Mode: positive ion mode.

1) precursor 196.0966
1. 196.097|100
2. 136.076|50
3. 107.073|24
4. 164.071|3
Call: Composition C10H14NO3+; not identified further. Class: Pyridines and derivatives. (p = 0.97). Observed at 0.3 min.
Ranked candidates for C10H13NO3 [M+H]+: 2-methoxy-3-(6-methyl-3-pyridinyl)propanoic acid, COC(Cc1ccc(C)nc1)C(=O)O: 0.32; something else: 0.68
Annotated peaks: 107.073 C7H9N+•; 136.076 C8H10NO+ (C2H4O2 lost); 164.071 C9H10NO2+ (CH4O lost); 196.097 precursor

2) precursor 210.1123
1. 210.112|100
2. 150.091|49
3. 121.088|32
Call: Likely formula C11H15NO3 ([M+H]+, ion C11H16NO3+). (p = 0.94). Observed at 0.3 min.
Annotated peaks: 121.088 C8H11N+•; 150.091 C9H12NO+ (C2H4O2 lost); 210.112 precursor

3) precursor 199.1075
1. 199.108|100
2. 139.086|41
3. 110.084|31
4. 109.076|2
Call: Composition C9H15N2O3+; not identified further. (p = 1.00). Observed at 0.3 min.
Annotated peaks: 109.076 C6H9N2+ (C3H6O3 lost); 139.086 C7H11N2O+ (C2H4O2 lost); 199.108 precursor

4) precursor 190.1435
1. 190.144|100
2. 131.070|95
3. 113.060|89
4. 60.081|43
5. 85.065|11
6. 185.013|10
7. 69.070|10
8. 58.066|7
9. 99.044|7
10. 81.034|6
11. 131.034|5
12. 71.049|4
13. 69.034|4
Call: Composition C9H20NO3+; not identified further. (p = 1.00). Observed at 0.4 min.
Ranked candidates for C9H20NO3 [M]+: COC(=O)CCC(O)C[N+](C)(C)C (in silico): 0.09; COC(=O)CC(O)CC[N+](C)(C)C (in silico): 0.06; something else: 0.85
Annotated peaks: 58.066 C3H8N+; 60.081 C3H10N+; 69.034 C4H5O+; 69.070 C5H9+; 71.049 C4H7O+; 81.034 C5H5O+; 85.065 C5H9O+; 99.044 C5H7O2+ (C4H13NO lost); 113.060 C6H9O2+ (C3H11NO lost); 131.070 C6H11O3+ (C3H9N lost); 190.144 precursor

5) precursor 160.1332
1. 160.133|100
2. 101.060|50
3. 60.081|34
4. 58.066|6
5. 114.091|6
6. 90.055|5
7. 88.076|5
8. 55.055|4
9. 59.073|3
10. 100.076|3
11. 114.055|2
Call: Composition C8H18NO2+; not identified further. (p = 1.00). Observed at 0.4 min.
Annotated peaks: 55.055 C4H7+; 58.066 C3H8N+; 60.081 C3H10N+; 88.076 C4H10NO+ (C4H8O lost); 90.055 C3H8NO2+ (C5H10 lost); 100.076 C5H10NO+ (C3H8O lost); 101.060 C5H9O2+ (C3H9N lost); 114.091 C6H12NO+ (C2H6O lost); 160.133 precursor

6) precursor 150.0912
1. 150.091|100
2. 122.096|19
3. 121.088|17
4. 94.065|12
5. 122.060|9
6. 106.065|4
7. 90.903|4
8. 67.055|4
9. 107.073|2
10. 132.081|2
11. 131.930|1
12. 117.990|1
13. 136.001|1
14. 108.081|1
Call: Composition C9H12NO+; not identified further. (p = 0.99). Observed at 0.4 min.
Annotated peaks: 67.055 C5H7+ (C4H5NO lost); 94.065 C6H8N+ (C3H4O lost); 106.065 C7H8N+ (C2H4O lost); 107.073 C7H9N+•; 108.081 C7H10N+ (C2H2O lost); 121.088 C8H11N+•; 122.060 C7H8NO+ (C2H4 lost); 122.096 C8H12N+ (CO lost); 132.081 C9H10N+ (H2O lost); 150.091 precursor

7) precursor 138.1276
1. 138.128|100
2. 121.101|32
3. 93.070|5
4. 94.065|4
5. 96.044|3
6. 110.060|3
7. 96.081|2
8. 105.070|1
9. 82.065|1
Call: Composition C9H16N+; not identified further. (p = 0.99). Observed at 0.4 min.
Annotated peaks: 82.065 C5H8N+ (C4H8 lost); 93.070 C7H9+ (C2H7N lost); 94.065 C6H8N+ (C3H8 lost); 96.081 C6H10N+ (C3H6 lost); 121.101 C9H13+ (NH3 lost); 138.128 precursor

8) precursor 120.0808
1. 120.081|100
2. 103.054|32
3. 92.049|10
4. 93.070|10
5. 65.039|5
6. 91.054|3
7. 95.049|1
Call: Composition C8H10N+; not identified further. (p = 1.00). Observed at 0.5 min.
Annotated peaks: 65.039 C5H5+ (C3H5N lost); 91.054 C7H7+ (CH3N lost); 92.049 C6H6N+ (C2H4 lost); 93.070 C7H9+ (HCN lost); 103.054 C8H7+ (NH3 lost); 120.081 precursor

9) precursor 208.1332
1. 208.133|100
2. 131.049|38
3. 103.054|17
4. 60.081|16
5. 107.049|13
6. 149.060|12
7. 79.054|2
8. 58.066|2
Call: Composition C12H18NO2+; not identified further. (p = 1.00). Observed at 0.6 min.
Annotated peaks: 58.066 C3H8N+; 60.081 C3H10N+; 79.054 C6H7+; 103.054 C8H7+; 107.049 C7H7O+; 131.049 C9H7O+ (C3H11NO lost); 149.060 C9H9O2+ (C3H9N lost); 208.133 precursor

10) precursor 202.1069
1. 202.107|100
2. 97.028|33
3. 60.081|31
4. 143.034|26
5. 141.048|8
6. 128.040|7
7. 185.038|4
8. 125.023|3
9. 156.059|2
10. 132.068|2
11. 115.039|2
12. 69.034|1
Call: Composition C9H16NO4+; not identified further. (p = 0.99). Observed at 0.7 min.
Ranked candidates: [(2R,3R)-2,3-dicarboxycyclopropyl]methyl-trimethylazanium, C[N+](C)(C)CC1C(C(=O)[O-])C1C(=O)O as [M+H]+: 0.18; C[N+](C)(C)CCC(=CC(=O)O)C(=O)O as [M]+ (in silico): 0.04; something else: 0.78
Annotated peaks: 60.081 C3H10N+; 69.034 C4H5O+; 97.028 C5H5O2+; 115.039 C5H7O3+ (C4H9NO lost); 125.023 C6H5O3+ (C3H11NO lost); 143.034 C6H7O4+ (C3H9N lost); 202.107 precursor

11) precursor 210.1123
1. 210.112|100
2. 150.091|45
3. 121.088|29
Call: Likely formula C11H15NO3 ([M+H]+, ion C11H16NO3+). (p = 0.94). Observed at 0.7 min.
Annotated peaks: 121.088 C8H11N+•; 150.091 C9H12NO+ (C2H4O2 lost); 210.112 precursor

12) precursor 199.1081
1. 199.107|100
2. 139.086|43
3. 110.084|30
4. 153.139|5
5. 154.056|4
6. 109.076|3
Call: Composition C9H15N2O3+; not identified further. (p = 1.00). Observed at 0.8 min.
Annotated peaks: 109.076 C6H9N2+ (C3H6O3 lost); 139.086 C7H11N2O+ (C2H4O2 lost); 199.107 precursor

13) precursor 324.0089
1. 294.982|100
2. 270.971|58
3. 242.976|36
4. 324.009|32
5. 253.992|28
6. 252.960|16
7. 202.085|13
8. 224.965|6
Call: Likely formula C11H10BrN5O2 ([M+H]+, ion C11H11BrN5O2+). Class: Pyrroloazepines. (p = 0.97). Observed at 1.0 min.
Ranked candidates for C11H10BrN5O2 [M+H]+: 10Z-Hymenialdisine, NC1=NC(=O)C(=C2CCNC(=O)c3[nH]c(Br)cc32)N1: 0.29; Nc1nc(O)c(C2=CCNC(=O)c3[nH]cc(Br)c32)[nH]1: 0.12; something else: 0.59
Annotated peaks: 202.085 C10H10N4O+•; 224.965 C8H6BrN2O+ (C3H5N3O lost); 242.976 C8H8BrN2O2+ (C3H3N3 lost); 252.960 C9H6BrN2O2+ (C2H5N3 lost); 253.992 C9H9BrN3O+ (C2H2N2O lost); 294.982 C10H8BrN4O2+ (CH3N lost); 324.009 precursor

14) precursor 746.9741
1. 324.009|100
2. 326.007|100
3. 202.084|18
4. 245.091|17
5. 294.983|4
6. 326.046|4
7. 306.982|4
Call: No confident match or formula. Observed at 1.2 min.

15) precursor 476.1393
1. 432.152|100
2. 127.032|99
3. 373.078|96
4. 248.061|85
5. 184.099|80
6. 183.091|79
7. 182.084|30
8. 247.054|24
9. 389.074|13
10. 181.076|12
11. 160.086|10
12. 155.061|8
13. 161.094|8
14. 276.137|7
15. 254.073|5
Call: Unknown. Observed at 1.2 min.

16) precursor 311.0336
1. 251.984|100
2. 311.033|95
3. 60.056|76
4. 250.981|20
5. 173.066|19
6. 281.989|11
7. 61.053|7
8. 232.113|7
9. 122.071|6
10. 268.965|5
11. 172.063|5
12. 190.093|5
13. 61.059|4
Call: No annotation. Observed at 1.3 min.

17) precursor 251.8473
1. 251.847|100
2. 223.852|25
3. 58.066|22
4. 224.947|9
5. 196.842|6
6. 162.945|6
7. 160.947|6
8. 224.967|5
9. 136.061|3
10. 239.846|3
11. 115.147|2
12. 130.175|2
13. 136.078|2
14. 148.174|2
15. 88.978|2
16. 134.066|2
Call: No confident match or formula. Observed at 1.3 min.

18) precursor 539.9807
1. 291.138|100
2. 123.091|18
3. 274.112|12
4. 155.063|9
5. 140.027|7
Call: No confident match or formula. Observed at 1.6 min.

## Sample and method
Source given for the study: environmental samples
MS platform: Q Exactive
Method: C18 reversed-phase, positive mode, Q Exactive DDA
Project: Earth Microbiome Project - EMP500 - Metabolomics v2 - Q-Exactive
